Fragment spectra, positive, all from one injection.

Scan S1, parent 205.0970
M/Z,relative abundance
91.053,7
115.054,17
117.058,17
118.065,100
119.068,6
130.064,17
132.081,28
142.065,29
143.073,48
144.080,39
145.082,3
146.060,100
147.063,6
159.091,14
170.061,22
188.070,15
Level 2: Tryptophan | C11H12N2O2 | [M+H]+ | NC(Cc1c[nH]c2ccccc12)C(=O)O. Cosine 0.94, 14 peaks. It comes off at 1.2 min.
Assigned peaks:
188.070: C11H10NO2+ loss of NH3
170.061: C11H8NO+ loss of H2O + NH3
159.091: C10H11N2+ tryptophan immonium
146.060: C9H8NO+ loss of C2H5NO
144.080: C10H10N+ loss of CH3NO2
143.073: C10H9N+•
142.065: C10H8N+ loss of CH5NO2
132.081: C9H10N+ (*Cc1c[nH]c2ccccc12)
130.064: C9H8N+ indolylmethyl (quinolinium)
118.065: C8H8N+ (*c1c[nH]c2ccccc12)
117.058: C8H7N+•
115.054: C9H7+ loss of C2H6N2O2
91.053: C7H7+ loss of C4H6N2O2

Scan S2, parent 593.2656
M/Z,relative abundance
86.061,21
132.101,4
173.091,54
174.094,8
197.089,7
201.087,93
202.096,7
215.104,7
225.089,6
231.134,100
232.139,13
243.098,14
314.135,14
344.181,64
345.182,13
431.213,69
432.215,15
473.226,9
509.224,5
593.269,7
Ion C24H41N4O13+, likely [M+H]+ of C24H40N4O13; structure open. Class: Carboxylic acids and derivatives. Confidence 0.93. It comes off at 0.5 min.
Ranked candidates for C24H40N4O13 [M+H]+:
0.14 CC(C)C(NC(=O)C1CC(O)CN1C(=O)C1CC(O)CN1C(=O)C(N)COC1OC(CO)C(O)C(O)C1O)C(=O)O (in silico)
0.86 other
Assigned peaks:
593.269: C24H41N4O13+ (precursor)
509.224: C23H33N4O9+ loss of CH8O4
431.213: C18H31N4O8+ loss of C6H10O5
344.181: C15H26N3O6+
314.135: C13H20N3O6+
243.098: C10H15N2O5+
231.134: C10H19N2O4+
202.096: C11H12N3O+
201.087: C8H13N2O4+
173.091: C7H13N2O3+
132.101: C6H14NO2+

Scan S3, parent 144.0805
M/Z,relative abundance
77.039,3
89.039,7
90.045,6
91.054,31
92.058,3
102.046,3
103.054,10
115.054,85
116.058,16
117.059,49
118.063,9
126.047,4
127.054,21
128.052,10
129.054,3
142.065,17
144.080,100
The ion is C10H10N+. Class: Indoles and derivatives. Confidence 1.00. It comes off at 1.7 min.
Assigned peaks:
144.080: C10H10N+ (precursor)
127.054: C10H7+ loss of NH3
115.054: C9H7+ loss of CH3N
103.054: C8H7+ loss of C2H3N
91.054: C7H7+ loss of C3H3N
89.039: C7H5+ loss of C3H5N

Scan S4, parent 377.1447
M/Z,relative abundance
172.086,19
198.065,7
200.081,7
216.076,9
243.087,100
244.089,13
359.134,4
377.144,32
[M+H]+, C17H20N4O6, Cc1cc2nc3c(=O)[nH]c(=O)nc-3n(CC(O)C(O)C(O)CO)c2cc1C, Riboflavin [level 2]. Class: Pteridines and derivatives. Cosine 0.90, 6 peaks. It comes off at 3.0 min.
Assigned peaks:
377.144: C17H21N4O6+ (precursor)
359.134: C17H19N4O5+ loss of H2O
200.081: C11H10N3O+ loss of C6H11NO5
198.065: C11H8N3O+ loss of C6H13NO5
172.086: C10H10N3+

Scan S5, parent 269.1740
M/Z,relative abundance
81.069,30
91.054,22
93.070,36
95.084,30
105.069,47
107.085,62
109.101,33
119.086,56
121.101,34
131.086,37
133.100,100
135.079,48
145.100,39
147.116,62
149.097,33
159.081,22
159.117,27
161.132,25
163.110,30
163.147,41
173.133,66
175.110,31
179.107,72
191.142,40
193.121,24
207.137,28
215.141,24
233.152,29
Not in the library, but it fragments like artemisinin (CC1CCC2C(C)C(=O)OC3OC4(C)CCC1C32OO4) offset by -13.9793 = +H2 -O. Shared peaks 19, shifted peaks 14. Ion C15H25O4+, neutral C15H24O4. The scaffold is a hypothesis. It comes off at 2.9 min.
Assigned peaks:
233.152: C15H21O2+ loss of 2 H2O
191.142: C13H19O+ loss of C2H6O3
179.107: C11H15O2+ loss of C4H10O2
173.133: C13H17+ loss of C2H8O4
163.147: C12H19+ loss of C3H6O4
159.117: C12H15+ loss of C3H10O4
149.097: C10H13O+ loss of C5H12O3
147.116: C11H15+ loss of C4H10O4
145.100: C11H13+ loss of C4H12O4
135.079: C9H11O+ loss of C6H14O3
133.100: C10H13+ loss of C5H12O4
131.086: C10H11+ loss of C5H14O4
121.101: C9H13+ loss of C6H12O4
119.086: C9H11+ loss of C6H14O4
109.101: C8H13+ loss of C7H12O4
107.085: C8H11+ loss of C7H14O4
105.069: C8H9+ loss of C7H16O4
95.084: C7H11+ loss of C8H14O4
93.070: C7H9+ loss of C8H16O4
91.054: C7H7+ loss of C8H18O4

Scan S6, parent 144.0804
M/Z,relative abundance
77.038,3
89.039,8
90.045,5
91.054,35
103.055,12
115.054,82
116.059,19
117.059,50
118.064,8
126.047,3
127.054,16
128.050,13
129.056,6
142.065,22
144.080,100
The ion is C10H10N+. Confidence 1.00. It comes off at 1.8 min.
Assigned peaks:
144.080: C10H10N+ (precursor)
127.054: C10H7+ loss of NH3
115.054: C9H7+ loss of CH3N
103.055: C8H7+ loss of C2H3N
91.054: C7H7+ loss of C3H3N
89.039: C7H5+ loss of C3H5N

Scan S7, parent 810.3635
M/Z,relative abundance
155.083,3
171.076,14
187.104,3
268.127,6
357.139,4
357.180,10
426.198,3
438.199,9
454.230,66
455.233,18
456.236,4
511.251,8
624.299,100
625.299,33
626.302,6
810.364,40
Unassigned. It comes off at 2.5 min.

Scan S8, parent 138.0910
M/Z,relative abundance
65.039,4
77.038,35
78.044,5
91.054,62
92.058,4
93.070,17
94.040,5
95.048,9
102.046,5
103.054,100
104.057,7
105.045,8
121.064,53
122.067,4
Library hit: Tyramine; C8H11NO; [M+H]+; NCCc1ccc(O)cc1. Class: Benzenoids > Benzene and substituted derivatives. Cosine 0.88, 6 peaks. It comes off at 0.4 min.
Assigned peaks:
121.064: C8H9O+ loss of NH3
103.054: C8H7+ loss of H2O + NH3
93.070: C7H9+ loss of CH3NO
91.054: C7H7+ benzyl/tropylium
77.038: C6H5+ phenyl

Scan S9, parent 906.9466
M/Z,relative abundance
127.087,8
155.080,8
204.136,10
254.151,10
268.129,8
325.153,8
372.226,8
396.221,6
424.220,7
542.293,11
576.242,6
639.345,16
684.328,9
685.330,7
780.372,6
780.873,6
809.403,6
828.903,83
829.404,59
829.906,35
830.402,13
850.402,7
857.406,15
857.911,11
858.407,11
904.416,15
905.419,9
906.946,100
No confident match or formula. It comes off at 2.7 min.

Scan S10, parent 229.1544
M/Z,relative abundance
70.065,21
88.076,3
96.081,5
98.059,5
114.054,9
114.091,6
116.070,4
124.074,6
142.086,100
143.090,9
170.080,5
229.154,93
The ion is C11H21N2O3+. Confidence 0.99. It comes off at 0.4 min.
Assigned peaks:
229.154: C11H21N2O3+ (precursor)
170.080: C8H12NO3+ loss of C3H9N
142.086: C7H12NO2+ loss of C4H9NO
116.070: C5H10NO2+ loss of C6H11NO
114.091: C6H12NO+ loss of C5H9NO2
114.054: C5H8NO2+ loss of C6H13NO
98.059: C5H8NO+ loss of C6H13NO2
96.081: C6H10N+ loss of C5H11NO3
70.065: C4H8N+ loss of C7H13NO3

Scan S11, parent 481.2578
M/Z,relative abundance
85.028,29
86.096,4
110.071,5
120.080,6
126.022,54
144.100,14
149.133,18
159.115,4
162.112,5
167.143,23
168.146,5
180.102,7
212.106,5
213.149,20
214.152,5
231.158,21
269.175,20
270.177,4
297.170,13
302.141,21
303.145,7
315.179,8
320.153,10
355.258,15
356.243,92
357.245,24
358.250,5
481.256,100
Ion C21H41N2O8S+, likely [M+H]+ of C21H40N2O8S; structure open. Class: Fatty Acyls. Confidence 0.95. It comes off at 3.7 min.
Ranked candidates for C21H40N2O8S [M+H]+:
0.22 C[N+](C)(C)CC(CC(=O)[O-])OC(=O)CCCCCCCCCCC(=O)NCCS(=O)(=O)O (in silico)
0.78 other
Assigned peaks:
481.256: C21H41N2O8S+ (precursor)
356.243: C19H34NO5+ loss of C2H7NO3S
355.258: C19H35N2O4+ loss of C2H6O4S
320.153: C14H26NO5S+ loss of C7H15NO3
315.179: C16H27O6+ loss of C5H14N2O2S
302.141: C14H24NO4S+ loss of C7H17NO4
297.170: C16H25O5+ loss of C5H16N2O3S
269.175: C15H25O4+
231.158: C12H23O4+
213.149: C12H21O3+
212.106: C14H14NO+
180.102: C10H14NO2+
167.143: C11H19O+
162.112: C7H16NO3+
149.133: C11H17+
126.022: C2H8NO3S+
120.080: C8H10N+
86.096: C5H12N+
85.028: C4H5O2+

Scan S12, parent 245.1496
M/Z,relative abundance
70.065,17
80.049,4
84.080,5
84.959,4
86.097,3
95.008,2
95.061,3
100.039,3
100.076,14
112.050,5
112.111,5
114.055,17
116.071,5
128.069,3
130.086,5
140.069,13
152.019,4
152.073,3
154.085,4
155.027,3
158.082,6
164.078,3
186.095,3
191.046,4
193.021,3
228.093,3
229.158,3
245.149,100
The ion is C11H21N2O4+. Confidence 0.99. It comes off at 0.3 min.
Assigned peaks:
245.149: C11H21N2O4+ (precursor)
154.085: C8H12NO2+ loss of C3H9NO2
140.069: C7H10NO2+ loss of C4H11NO2
130.086: C6H12NO2+ loss of C5H9NO2
128.069: C6H10NO2+ loss of C5H11NO2
116.071: C5H10NO2+ loss of C6H11NO2
114.055: C5H8NO2+ loss of C6H13NO2
100.076: C5H10NO+ loss of C6H11NO3
100.039: C4H6NO2+ loss of C7H15NO2
95.061: C5H7N2+ loss of C6H14O4
84.080: C5H10N+ loss of C6H11NO4
80.049: C5H6N+ loss of C6H15NO4
70.065: C4H8N+ loss of C7H13NO4

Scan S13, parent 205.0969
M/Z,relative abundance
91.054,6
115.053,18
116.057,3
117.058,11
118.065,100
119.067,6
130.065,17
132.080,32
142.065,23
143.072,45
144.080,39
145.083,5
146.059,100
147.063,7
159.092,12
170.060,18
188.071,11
Putatively Tryptophan (C11H12N2O2, [M+H]+): NC(Cc1c[nH]c2ccccc12)C(=O)O. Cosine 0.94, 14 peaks. It comes off at 1.3 min.
Assigned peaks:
188.071: C11H10NO2+ loss of NH3
170.060: C11H8NO+ loss of H2O + NH3
159.092: C10H11N2+ tryptophan immonium
146.059: C9H8NO+ loss of C2H5NO
144.080: C10H10N+ loss of CH3NO2
143.072: C10H9N+•
142.065: C10H8N+ loss of CH5NO2
132.080: C9H10N+ (*Cc1c[nH]c2ccccc12)
130.065: C9H8N+ indolylmethyl (quinolinium)
118.065: C8H8N+ (*c1c[nH]c2ccccc12)
117.058: C8H7N+•
115.053: C9H7+ loss of C2H6N2O2
91.054: C7H7+ loss of C4H6N2O2

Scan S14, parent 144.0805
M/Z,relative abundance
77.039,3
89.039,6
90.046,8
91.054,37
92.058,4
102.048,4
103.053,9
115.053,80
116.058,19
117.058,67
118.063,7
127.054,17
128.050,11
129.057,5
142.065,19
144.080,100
The ion is C10H10N+. Class: Indoles and derivatives. Confidence 1.00. It comes off at 1.7 min.
Assigned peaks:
144.080: C10H10N+ (precursor)
128.050: C9H6N+ loss of CH4
127.054: C10H7+ loss of NH3
117.058: C8H7N+•
115.053: C9H7+ loss of CH3N
103.053: C8H7+ loss of C2H3N
91.054: C7H7+ loss of C3H3N
90.046: C7H6+•
89.039: C7H5+ loss of C3H5N

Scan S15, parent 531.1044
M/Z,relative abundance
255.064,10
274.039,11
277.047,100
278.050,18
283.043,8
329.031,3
The ion is C30H20NaO8+. Confidence 0.99. It comes off at 4.0 min.
Assigned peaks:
283.043: C12H11O8+
277.047: C15H10NaO4+
255.064: C15H11O4+

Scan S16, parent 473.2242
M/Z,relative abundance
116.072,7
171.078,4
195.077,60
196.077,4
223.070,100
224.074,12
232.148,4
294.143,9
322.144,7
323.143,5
Unknown. It comes off at 2.0 min.

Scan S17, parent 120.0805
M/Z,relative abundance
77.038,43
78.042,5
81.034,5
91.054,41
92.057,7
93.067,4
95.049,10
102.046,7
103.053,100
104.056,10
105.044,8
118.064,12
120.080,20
The ion is C8H10N+. Confidence 1.00. It comes off at 0.6 min.
Assigned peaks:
120.080: C8H10N+ (precursor)
103.053: C8H7+ loss of NH3
91.054: C7H7+ loss of CH3N
77.038: C6H5+ loss of C2H5N

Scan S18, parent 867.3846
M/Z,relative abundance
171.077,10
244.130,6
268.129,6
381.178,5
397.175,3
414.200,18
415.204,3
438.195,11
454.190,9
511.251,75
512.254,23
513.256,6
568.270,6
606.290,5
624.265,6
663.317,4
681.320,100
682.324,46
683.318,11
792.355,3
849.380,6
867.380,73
No confident match or formula. It comes off at 2.4 min.

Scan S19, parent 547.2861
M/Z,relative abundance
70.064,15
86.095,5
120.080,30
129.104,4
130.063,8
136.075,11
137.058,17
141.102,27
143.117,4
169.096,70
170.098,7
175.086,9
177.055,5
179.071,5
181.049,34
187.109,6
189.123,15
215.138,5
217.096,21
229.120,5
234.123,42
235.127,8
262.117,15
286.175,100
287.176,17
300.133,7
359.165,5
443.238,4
Ion C26H39N6O7+, likely [M+H]+ of C26H38N6O7; structure open. Confidence 0.96. It comes off at 3.4 min.
Ranked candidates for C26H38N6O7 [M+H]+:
0.23 CC(NC(=O)C1CCCN1C(=O)C(Cc1ccccc1)NC(=O)C(N)CC(N)=O)C(=O)NC(C(=O)O)C(C)C (in silico)
0.77 other
Assigned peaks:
359.165: C13H23N6O6+ loss of C13H16O
300.133: C16H18N3O3+
286.175: C13H24N3O4+
262.117: C13H16N3O3+
234.123: C12H16N3O2+
217.096: C12H13N2O2+
189.123: C8H17N2O3+
181.049: C9H9O4+
177.055: C10H9O3+
175.086: C10H11N2O+
169.096: C8H13N2O2+
143.117: C7H15N2O+
141.102: C7H13N2O+
137.058: C6H7N3O+•
136.075: C8H10NO+
120.080: C8H10N+
70.064: C4H8N+

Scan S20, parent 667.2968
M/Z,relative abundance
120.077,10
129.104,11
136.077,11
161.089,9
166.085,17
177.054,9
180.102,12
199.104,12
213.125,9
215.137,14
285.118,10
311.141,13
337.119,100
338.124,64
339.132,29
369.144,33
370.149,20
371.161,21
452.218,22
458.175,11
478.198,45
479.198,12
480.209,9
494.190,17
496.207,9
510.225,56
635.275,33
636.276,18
Ion C34H43N4O10+, likely [M+H]+ of C34H42N4O10; structure open. Class: Tetrapyrroles and derivatives. Confidence 0.91. It comes off at 3.6 min.
Ranked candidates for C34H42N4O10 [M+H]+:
0.16 COC(=O)C1C(=O)c2c([nH]c(CC3NC(=O)C(C)=C3CCO)c2C)C1c1[nH]c(CC2NC(=O)C(C(O)CO)=C2C)c(C)c1CCC(=O)O (in silico)
0.84 other
Assigned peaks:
636.276: C33H40N4O9+•
496.207: C26H30N3O7+ loss of C8H13NO3
494.190: C26H28N3O7+ loss of C8H15NO3
371.161: C23H21N3O2+•
370.149: C17H24NO8+
369.144: C20H21N2O5+
339.132: C19H19N2O4+
338.124: C16H20NO7+
337.119: C19H17N2O4+
311.141: C21H17N3+•
215.137: C10H19N2O3+
180.102: C10H14NO2+
177.054: C10H9O3+
166.085: C7H10N4O+•
120.077: C3H10N3O2+

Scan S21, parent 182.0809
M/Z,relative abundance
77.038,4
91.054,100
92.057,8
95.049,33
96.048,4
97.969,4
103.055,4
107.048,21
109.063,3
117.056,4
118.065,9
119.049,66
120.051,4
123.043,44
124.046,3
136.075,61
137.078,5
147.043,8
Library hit: Tyrosine; C9H11NO3; [M+H]+; NC(Cc1ccc(O)cc1)C(=O)O. Could also be 3-Hydroxyphenylalanine (NC(Cc1cccc(O)c1)C(=O)O). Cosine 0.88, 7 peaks. It comes off at 0.4 min.
Assigned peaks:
136.075: C8H10NO+ loss of CH2O2
123.043: C7H7O2+ loss of C2H5NO
119.049: C8H7O+ loss of CH5NO2
107.048: C7H7O+ loss of C2H5NO2
95.049: C6H7O+ loss of C3H5NO2
91.054: C7H7+ loss of C2H5NO3
77.038: C6H5+ loss of C3H7NO3

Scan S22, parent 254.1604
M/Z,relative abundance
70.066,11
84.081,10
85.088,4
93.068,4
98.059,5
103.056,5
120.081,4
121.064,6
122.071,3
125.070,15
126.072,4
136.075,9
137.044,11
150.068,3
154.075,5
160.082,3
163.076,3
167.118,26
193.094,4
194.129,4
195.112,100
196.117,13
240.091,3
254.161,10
Ion C11H20N5O2+, likely [M+H]+ of C11H19N5O2; structure open. Class: Carboxylic acids and derivatives. Confidence 0.93. It comes off at 0.6 min.
Ranked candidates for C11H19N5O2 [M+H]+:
0.48 Verpacamide A, NC(N)=NCCCC1NC(=O)C2CCCN2C1=O
0.52 other
Assigned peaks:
254.161: C11H20N5O2+ (precursor)
195.112: C10H15N2O2+ loss of CH5N3
167.118: C9H15N2O+ loss of C2H5N3O
136.075: C8H10NO+ loss of C3H10N4O
125.070: C6H9N2O+ loss of C5H11N3O
121.064: C8H9O+ loss of C3H11N5O
120.081: C8H10N+ loss of C3H10N4O2
98.059: C5H8NO+ loss of C6H12N4O
84.081: C5H10N+ loss of C6H10N4O2

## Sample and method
Organism or sample type: Acinonyx jubatus
Acquired on: maXis
Method: C18 positive ESI maXis
Time: DAY 88
Material: feces
Health: healthy
Data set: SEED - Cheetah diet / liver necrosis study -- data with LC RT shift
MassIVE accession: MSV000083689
